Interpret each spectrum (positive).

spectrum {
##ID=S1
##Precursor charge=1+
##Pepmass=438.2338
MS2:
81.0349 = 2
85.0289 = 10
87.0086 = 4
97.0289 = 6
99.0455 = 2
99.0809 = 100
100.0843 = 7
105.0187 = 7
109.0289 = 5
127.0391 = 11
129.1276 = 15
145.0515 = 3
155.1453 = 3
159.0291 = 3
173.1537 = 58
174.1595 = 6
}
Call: C19H36NO10+; most likely C19H32O10 as [M+NH4]+. No structure assigned. Confidence 0.97. Eluted at 3.4 min.
Peak assignments: 85.0289 C4H5O2+ | 97.0289 C5H5O2+ | 99.0809 C6H11O+ | 105.0187 C3H5O4+ | 109.0289 C6H5O2+ | 127.0391 C6H7O3+ | 129.1276 C8H17O+ | 173.1537 C10H21O2+

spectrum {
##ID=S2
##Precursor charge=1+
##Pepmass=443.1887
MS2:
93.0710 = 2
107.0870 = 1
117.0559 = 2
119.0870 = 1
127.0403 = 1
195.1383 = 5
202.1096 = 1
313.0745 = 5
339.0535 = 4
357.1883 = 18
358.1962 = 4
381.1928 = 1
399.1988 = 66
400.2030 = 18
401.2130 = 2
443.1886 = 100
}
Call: C19H32NaO10+; most likely C19H32O10 as [M+Na]+. No structure assigned. This ion alone may not settle the call. Confidence 0.92. Eluted at 3.4 min.
Peak assignments: 195.1383 C12H19O2+ | 357.1883 C16H30NaO7+ loss of C3H2O3 | 399.1988 C18H32NaO8+ loss of CO2 | 443.1886 precursor

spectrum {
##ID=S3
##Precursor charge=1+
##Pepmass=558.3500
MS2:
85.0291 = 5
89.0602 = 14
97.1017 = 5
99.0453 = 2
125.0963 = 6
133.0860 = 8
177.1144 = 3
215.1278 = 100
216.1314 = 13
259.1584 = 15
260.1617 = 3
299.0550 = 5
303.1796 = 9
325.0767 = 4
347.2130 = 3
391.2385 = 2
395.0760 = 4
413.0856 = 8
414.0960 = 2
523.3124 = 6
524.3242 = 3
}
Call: C25H52NO12+; most likely C25H48O12 as [M+NH4]+. No structure assigned. Confidence 0.97. Eluted at 3.5 min.
Peak assignments: 85.0291 C4H5O2+ | 89.0602 C4H9O2+ | 97.1017 C7H13+ | 125.0963 C8H13O+ | 133.0860 C6H13O3+ | 215.1278 C11H19O4+ | 259.1584 C16H21NO2+• | 303.1796 C15H27O6+ | 523.3124 C25H47O11+ loss of H2O + NH3
Candidates for C25H48O12 [M+NH4]+, with the chance of each: O=C(O)CCCCCCCC(=O)OCCOCCOCCOCCOCCOCCOCCOCCO (in silico), p=13% | O=C(CCCCCCCC(=O)OCCOCCOCCOCCO)OCCOCCOCCOCCO (in silico), p=9% | something else, p=78%

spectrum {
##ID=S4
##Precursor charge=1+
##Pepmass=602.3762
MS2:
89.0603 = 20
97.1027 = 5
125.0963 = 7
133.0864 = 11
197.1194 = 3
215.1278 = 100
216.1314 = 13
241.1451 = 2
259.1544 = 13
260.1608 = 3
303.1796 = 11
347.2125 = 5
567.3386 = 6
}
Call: C27H56NO13+; most likely C27H52O13 as [M+NH4]+. No structure assigned. Confidence 0.98. Eluted at 3.5 min.
Peak assignments: 89.0603 C4H9O2+ | 125.0963 C8H13O+ | 133.0864 C6H13O3+ | 215.1278 C11H19O4+ | 259.1544 C13H23O5+ | 303.1796 C15H27O6+ | 567.3386 C27H51O12+ loss of H2O + NH3
Candidates for C27H52O13 [M+NH4]+, with the chance of each: O=C(O)CCCCCCCC(=O)OCCOCCOCCOCCOCCOCCOCCOCCOCCO (in silico), p=15% | O=C(CCCCCCCC(=O)OCCOCCOCCOCCOCCO)OCCOCCOCCOCCO (in silico), p=7% | something else, p=78%

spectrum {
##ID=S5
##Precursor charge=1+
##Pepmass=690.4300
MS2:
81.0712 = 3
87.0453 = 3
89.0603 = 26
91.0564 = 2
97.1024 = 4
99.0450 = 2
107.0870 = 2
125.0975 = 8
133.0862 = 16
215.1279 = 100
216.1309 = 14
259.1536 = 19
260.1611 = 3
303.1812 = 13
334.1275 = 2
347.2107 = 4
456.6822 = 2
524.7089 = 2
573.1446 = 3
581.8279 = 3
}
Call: C31H64NO15+; most likely C31H60O15 as [M+NH4]+. No structure assigned. Confidence 0.96. Eluted at 3.6 min.
Peak assignments: 89.0603 C4H9O2+ | 133.0862 C6H13O3+ | 215.1279 C11H19O4+ | 259.1536 C13H23O5+ | 303.1812 C15H27O6+
Candidates for C31H60O15 [M+NH4]+, with the chance of each: O=C(O)CCCCCCCC(=O)OCCOCCOCCOCCOCCOCCOCCOCCOCCOCCOCCO (in silico), p=20% | something else, p=80%

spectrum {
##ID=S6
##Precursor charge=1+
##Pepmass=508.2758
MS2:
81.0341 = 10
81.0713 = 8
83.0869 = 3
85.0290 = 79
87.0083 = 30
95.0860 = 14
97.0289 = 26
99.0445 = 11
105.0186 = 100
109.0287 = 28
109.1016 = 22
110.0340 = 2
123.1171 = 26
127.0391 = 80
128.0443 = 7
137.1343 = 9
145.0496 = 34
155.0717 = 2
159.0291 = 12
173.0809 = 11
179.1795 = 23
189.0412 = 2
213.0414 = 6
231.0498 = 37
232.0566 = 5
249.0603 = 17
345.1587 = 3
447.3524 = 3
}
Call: C23H42NO11+; most likely C23H38O11 as [M+NH4]+. No structure assigned. Confidence 0.90. Eluted at 3.7 min.
Peak assignments: 81.0341 C5H5O+ | 85.0290 C4H5O2+ | 87.0083 C3H3O3+ | 95.0860 C7H11+ | 97.0289 C5H5O2+ | 99.0445 C5H7O2+ | 105.0186 C3H5O4+ | 109.0287 C6H5O2+ | 109.1016 C8H13+ | 123.1171 C9H15+ | 127.0391 C6H7O3+ | 145.0496 C6H9O4+ | 159.0291 C6H7O5+ | 173.0809 C8H13O4+ | 179.1795 C13H23+ | 231.0498 C9H11O7+ | 249.0603 C9H13O8+

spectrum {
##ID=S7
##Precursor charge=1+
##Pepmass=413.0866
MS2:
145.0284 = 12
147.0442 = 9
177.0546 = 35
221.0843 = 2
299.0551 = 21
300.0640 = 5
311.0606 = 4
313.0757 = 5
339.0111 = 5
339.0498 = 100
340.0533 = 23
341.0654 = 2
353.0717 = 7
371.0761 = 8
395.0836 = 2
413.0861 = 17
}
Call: The ion is C21H17O9+. Confidence 0.97. Eluted at 3.8 min.
Peak assignments: 145.0284 C9H5O2+ | 147.0442 C9H7O2+ | 177.0546 C10H9O3+ | 299.0551 C16H11O6+ loss of C5H6O3 | 339.0498 C18H11O7+ loss of C3H6O2 | 371.0761 C19H15O8+ loss of C2H2O | 413.0861 precursor

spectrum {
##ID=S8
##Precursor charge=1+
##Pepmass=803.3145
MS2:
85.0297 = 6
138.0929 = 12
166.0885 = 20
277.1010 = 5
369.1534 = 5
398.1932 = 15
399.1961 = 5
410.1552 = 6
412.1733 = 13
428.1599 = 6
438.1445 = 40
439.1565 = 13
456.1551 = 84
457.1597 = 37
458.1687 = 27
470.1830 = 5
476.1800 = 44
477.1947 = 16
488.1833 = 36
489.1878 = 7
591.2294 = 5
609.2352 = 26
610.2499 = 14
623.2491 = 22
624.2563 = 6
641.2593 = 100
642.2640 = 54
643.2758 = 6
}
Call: C41H47N4O13+; most likely C41H46N4O13 as [M+H]+. No structure assigned. Confidence 0.96. Eluted at 4.1 min.
Peak assignments: 277.1010 C22H13+ | 398.1932 C18H28N3O7+ | 412.1733 C18H26N3O8+ | 428.1599 C25H22N3O4+ | 438.1445 C26H20N3O4+ | 456.1551 C26H22N3O5+ | 470.1830 C25H28NO8+ | 488.1833 C27H26N3O6+ | 610.2499 C29H40NO13+ loss of C12H7N3 | 624.2563 C32H38N3O10+ loss of C9H9NO3

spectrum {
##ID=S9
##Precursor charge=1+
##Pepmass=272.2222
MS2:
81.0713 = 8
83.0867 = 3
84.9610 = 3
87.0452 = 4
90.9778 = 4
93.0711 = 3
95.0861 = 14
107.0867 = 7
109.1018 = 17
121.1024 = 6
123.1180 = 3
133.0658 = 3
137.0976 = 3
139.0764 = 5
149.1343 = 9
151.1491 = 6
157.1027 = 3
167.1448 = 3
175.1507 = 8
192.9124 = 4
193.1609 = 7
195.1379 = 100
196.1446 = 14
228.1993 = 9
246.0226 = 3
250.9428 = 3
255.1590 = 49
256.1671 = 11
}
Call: The ion is C15H30NO3+. Confidence 0.98. Eluted at 4.2 min.
Peak assignments: 95.0861 C7H11+ loss of C8H19NO3 | 107.0867 C8H11+ loss of C7H19NO3 | 109.1018 C8H13+ loss of C7H17NO3 | 121.1024 C9H13+ loss of C6H17NO3 | 139.0764 C8H11O2+ loss of C7H19NO | 151.1491 C11H19+ loss of C4H11NO3 | 195.1379 C12H19O2+ loss of C3H11NO

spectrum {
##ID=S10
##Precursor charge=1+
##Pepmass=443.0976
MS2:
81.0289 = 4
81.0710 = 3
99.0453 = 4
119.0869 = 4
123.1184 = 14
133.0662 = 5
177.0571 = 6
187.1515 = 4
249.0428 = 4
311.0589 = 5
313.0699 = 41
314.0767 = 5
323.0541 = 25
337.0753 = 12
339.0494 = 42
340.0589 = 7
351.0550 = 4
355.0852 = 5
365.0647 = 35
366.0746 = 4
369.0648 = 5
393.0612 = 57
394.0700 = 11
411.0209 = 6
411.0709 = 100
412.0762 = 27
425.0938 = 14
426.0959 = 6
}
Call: C22H19O10+; most likely C22H18O10 as [M+H]+. No structure assigned. Confidence 0.92. Eluted at 4.2 min.
Peak assignments: 313.0699 C17H13O6+ loss of C5H6O4 | 323.0541 C18H11O6+ loss of C4H8O4 | 339.0494 C18H11O7+ loss of C4H8O3 | 365.0647 C20H13O7+ loss of C2H6O3 | 393.0612 C21H13O8+ loss of CH6O2 | 394.0700 C21H14O8+• | 411.0709 C21H15O9+ loss of CH4O

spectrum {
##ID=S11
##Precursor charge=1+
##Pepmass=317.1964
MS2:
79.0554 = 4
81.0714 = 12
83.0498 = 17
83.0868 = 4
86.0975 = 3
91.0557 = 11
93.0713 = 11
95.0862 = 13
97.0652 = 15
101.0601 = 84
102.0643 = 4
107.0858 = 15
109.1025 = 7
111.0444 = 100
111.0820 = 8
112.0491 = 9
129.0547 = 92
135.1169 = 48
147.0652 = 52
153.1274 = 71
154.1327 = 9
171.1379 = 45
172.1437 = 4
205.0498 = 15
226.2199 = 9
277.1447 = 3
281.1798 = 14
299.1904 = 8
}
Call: C16H29O6+; most likely C16H28O6 as [M+H]+. No structure assigned. Confidence 0.96. Eluted at 4.3 min.
Peak assignments: 83.0498 C5H7O+ | 95.0862 C7H11+ | 97.0652 C6H9O+ | 101.0601 C5H9O2+ | 107.0858 C8H11+ | 111.0444 C6H7O2+ | 129.0547 C6H9O3+ loss of C10H20O3 | 135.1169 C10H15+ loss of C6H14O6 | 147.0652 C6H11O4+ loss of C10H18O2 | 153.1274 C10H17O+ loss of C6H12O5 | 171.1379 C10H19O2+ loss of C6H10O4

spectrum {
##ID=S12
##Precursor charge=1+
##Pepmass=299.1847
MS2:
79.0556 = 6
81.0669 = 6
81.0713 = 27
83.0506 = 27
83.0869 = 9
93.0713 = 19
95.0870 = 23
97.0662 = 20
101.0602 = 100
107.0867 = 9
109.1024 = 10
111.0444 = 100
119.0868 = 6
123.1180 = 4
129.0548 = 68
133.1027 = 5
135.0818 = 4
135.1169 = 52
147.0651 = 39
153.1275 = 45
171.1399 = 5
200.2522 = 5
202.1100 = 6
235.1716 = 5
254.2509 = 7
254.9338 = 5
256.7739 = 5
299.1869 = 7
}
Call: The ion is C16H27O5+. Confidence 1.00. Eluted at 4.3 min.
Peak assignments: 101.0602 C5H9O2+ loss of C11H18O3 | 107.0867 C8H11+ loss of C8H16O5 | 109.1024 C8H13+ loss of C8H14O5 | 111.0444 C6H7O2+ loss of C10H20O3 | 123.1180 C9H15+ loss of C7H12O5 | 129.0548 C6H9O3+ loss of C10H18O2 | 135.1169 C10H15+ loss of C6H12O5 | 147.0651 C6H11O4+ loss of C10H16O | 153.1275 C10H17O+ loss of C6H10O4 | 299.1869 precursor

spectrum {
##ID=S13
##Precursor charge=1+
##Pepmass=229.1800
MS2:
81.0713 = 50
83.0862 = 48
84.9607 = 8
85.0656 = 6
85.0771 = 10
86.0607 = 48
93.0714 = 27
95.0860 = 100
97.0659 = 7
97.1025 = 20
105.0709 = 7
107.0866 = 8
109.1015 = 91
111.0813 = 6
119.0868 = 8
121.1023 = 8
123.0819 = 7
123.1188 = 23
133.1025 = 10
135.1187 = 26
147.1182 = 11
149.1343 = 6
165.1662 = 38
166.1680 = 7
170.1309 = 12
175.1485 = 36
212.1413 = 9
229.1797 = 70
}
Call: C13H25O3+; most likely C13H24O3 as [M+H]+. No structure assigned. Confidence 0.96. Eluted at 4.5 min.
Peak assignments: 83.0862 C6H11+ loss of C7H14O3 | 85.0656 C5H9O+ loss of C8H16O2 | 95.0860 C7H11+ loss of C6H14O3 | 97.0659 C6H9O+ loss of C7H16O2 | 105.0709 C8H9+ loss of C5H16O3 | 107.0866 C8H11+ loss of C5H14O3 | 109.1015 C8H13+ loss of C5H12O3 | 111.0813 C7H11O+ loss of C6H14O2 | 121.1023 C9H13+ loss of C4H12O3 | 175.1485 C13H19+ loss of 3 H2O | 229.1797 precursor
Candidates for C13H24O3 [M+H]+, with the chance of each: 12-keto tridecanoic acid, CC(=O)CCCCCCCCCCC(=O)O, p=19% | something else, p=81%

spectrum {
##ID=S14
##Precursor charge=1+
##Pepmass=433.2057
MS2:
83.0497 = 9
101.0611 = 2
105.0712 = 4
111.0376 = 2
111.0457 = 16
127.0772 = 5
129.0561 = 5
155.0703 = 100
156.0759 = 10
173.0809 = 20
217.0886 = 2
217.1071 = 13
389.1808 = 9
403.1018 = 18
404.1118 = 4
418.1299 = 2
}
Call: Not annotated. Eluted at 4.5 min.

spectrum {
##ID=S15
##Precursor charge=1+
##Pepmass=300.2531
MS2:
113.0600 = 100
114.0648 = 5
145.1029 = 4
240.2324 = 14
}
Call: The ion is C17H34NO3+. Confidence 0.99. Eluted at 4.6 min.
Peak assignments: 113.0600 C6H9O2+ loss of C11H25NO | 240.2324 C15H30NO+ loss of C2H4O2

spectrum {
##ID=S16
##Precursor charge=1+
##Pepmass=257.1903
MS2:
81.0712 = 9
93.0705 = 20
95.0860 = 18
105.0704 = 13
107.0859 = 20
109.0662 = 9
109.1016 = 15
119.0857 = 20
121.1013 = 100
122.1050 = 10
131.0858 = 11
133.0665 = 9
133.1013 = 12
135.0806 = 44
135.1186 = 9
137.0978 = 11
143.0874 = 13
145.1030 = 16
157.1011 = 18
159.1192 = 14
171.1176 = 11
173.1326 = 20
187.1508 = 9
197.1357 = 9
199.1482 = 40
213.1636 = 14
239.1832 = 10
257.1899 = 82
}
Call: The ion is C18H25O+. Likely class: Prenol lipids. Confidence 1.00. Eluted at 4.6 min.
Peak assignments: 93.0705 C7H9+ loss of C11H16O | 95.0860 C7H11+ loss of C11H14O | 105.0704 C8H9+ loss of C10H16O | 107.0859 C8H11+ loss of C10H14O | 109.1016 C8H13+ loss of C10H12O | 119.0857 C9H11+ loss of C9H14O | 121.1013 C9H13+ loss of C9H12O | 131.0858 C10H11+ loss of C8H14O | 133.1013 C10H13+ loss of C8H12O | 135.0806 C9H11O+ loss of C9H14 | 157.1011 C12H13+ loss of C6H12O | 171.1176 C13H15+ loss of C5H10O | 173.1326 C13H17+ loss of C5H8O | 199.1482 C15H19+ loss of C3H6O | 213.1636 C16H21+ loss of C2H4O | 257.1899 precursor

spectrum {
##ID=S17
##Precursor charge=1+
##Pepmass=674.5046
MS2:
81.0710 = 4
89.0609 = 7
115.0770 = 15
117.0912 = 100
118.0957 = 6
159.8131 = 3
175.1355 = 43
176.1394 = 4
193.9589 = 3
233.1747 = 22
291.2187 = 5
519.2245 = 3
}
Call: The ion is C33H72NO12+. Likely class: Organooxygen compounds. Confidence 0.99. Eluted at 4.8 min.
Peak assignments: 81.0710 C6H9+ | 117.0912 C6H13O2+ | 175.1355 C12H17N+• | 233.1747 C12H25O4+

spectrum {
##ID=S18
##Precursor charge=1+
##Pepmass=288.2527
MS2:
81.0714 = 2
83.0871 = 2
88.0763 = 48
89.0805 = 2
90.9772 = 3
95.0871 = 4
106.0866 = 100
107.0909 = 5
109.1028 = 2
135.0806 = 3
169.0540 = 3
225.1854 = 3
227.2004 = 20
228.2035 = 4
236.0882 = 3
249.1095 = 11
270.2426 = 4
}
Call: Lauryl diethanolamide, CCCCCCCCCCCC(=O)N(CCO)CCO or a close isomer (C16H33NO3, [M+H]+). Confidence 0.96. Eluted at 4.9 min.
Peak assignments: 88.0763 C4H10NO+ | 106.0866 C4H12NO2+ loss of C12H22O | 227.2004 C14H27O2+ loss of C2H7NO
Candidates for C16H33NO3 [M+H]+, with the chance of each: Lauryl diethanolamide, CCCCCCCCCCCC(=O)N(CCO)CCO, p=15% | something else, p=85%

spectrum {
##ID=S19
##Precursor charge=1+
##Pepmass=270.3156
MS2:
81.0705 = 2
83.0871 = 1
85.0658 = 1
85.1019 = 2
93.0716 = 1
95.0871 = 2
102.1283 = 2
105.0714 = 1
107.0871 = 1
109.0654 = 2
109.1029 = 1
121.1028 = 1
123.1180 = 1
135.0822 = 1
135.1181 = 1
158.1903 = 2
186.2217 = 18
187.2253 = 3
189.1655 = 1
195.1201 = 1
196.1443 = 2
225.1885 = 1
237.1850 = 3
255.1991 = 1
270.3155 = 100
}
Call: The ion is C18H40N+. Likely class: Organonitrogen compounds. Confidence 0.98. Eluted at 5.0 min.
Peak assignments: 85.1019 C6H13+ loss of C12H27N | 102.1283 C6H16N+ loss of C12H24 | 158.1903 C10H24N+ loss of C8H16 | 186.2217 C12H28N+ loss of C6H12 | 270.3155 precursor

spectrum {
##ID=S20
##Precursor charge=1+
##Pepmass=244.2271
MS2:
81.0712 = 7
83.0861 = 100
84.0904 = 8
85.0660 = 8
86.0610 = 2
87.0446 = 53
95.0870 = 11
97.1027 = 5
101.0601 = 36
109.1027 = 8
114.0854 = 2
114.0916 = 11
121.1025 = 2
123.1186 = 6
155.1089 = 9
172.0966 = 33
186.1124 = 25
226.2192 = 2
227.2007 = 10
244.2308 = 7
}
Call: The ion is C14H30NO2+. Confidence 0.99. Eluted at 5.0 min.
Peak assignments: 83.0861 C6H11+ loss of C8H19NO2 | 87.0446 C4H7O2+ loss of C10H23N | 101.0601 C5H9O2+ loss of C9H21N | 114.0916 C6H12NO+ loss of C8H18O | 227.2007 C14H27O2+ loss of NH3

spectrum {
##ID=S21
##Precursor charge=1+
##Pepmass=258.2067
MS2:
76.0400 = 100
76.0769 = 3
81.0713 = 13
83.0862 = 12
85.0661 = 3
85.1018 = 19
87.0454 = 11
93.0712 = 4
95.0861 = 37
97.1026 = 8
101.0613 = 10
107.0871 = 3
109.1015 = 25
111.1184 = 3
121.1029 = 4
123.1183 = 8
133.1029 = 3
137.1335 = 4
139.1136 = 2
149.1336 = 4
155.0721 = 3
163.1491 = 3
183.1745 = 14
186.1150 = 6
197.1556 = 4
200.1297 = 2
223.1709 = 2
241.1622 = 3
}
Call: N-Lauroylglycine, CCCCCCCCCCCC(=O)NCC(=O)O or a close isomer (C14H27NO3, [M+H]+). Likely class: Carboxylic acids and derivatives. Confidence 0.95. Eluted at 5.1 min.
Peak assignments: 76.0400 C2H6NO2+ loss of C12H22O | 83.0862 C6H11+ loss of C8H17NO3 | 85.1018 C6H13+ loss of C8H15NO3 | 95.0861 C7H11+ loss of C7H17NO3 | 109.1015 C8H13+ loss of C6H15NO3 | 183.1745 C12H23O+ loss of C2H5NO2
Candidates for C14H27NO3 [M+H]+, with the chance of each: N-Lauroylglycine, CCCCCCCCCCCC(=O)NCC(=O)O, p=13% | something else, p=87%

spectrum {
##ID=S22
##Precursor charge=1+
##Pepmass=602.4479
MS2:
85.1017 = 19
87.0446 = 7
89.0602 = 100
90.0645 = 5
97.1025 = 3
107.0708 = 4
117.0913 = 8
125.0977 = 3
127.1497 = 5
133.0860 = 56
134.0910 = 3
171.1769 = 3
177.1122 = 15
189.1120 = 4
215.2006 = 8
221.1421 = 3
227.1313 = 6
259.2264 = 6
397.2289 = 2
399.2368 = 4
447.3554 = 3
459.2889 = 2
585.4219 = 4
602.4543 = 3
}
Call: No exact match. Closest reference: Polidocanol, CCCCCCCCCCCCOCCOCCOCCOCCOCCOCCOCCOCCOCCO ([M+NH4]+ 600.4681), shifted by +1.9793 (+O -CH2). Likely C29H60O11, observed as [M+NH4]+. The link is tentative. Eluted at 5.1 min.
Peak assignments: 85.1017 C6H13+ | 87.0446 C4H7O2+ | 89.0602 C4H9O2+ | 107.0708 C4H11O3+ | 117.0913 C6H13O2+ | 133.0860 C6H13O3+ | 177.1122 C8H17O4+ | 215.2006 C13H27O2+ | 259.2264 C15H31O3+ | 585.4219 C29H61O11+ loss of NH3 | 602.4543 precursor

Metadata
Organism: Zea mays
Acquired on: Q-Exactive
Method: Q-Exactive LC-MS/MS
Health: infected
Title: 3D-Maize I
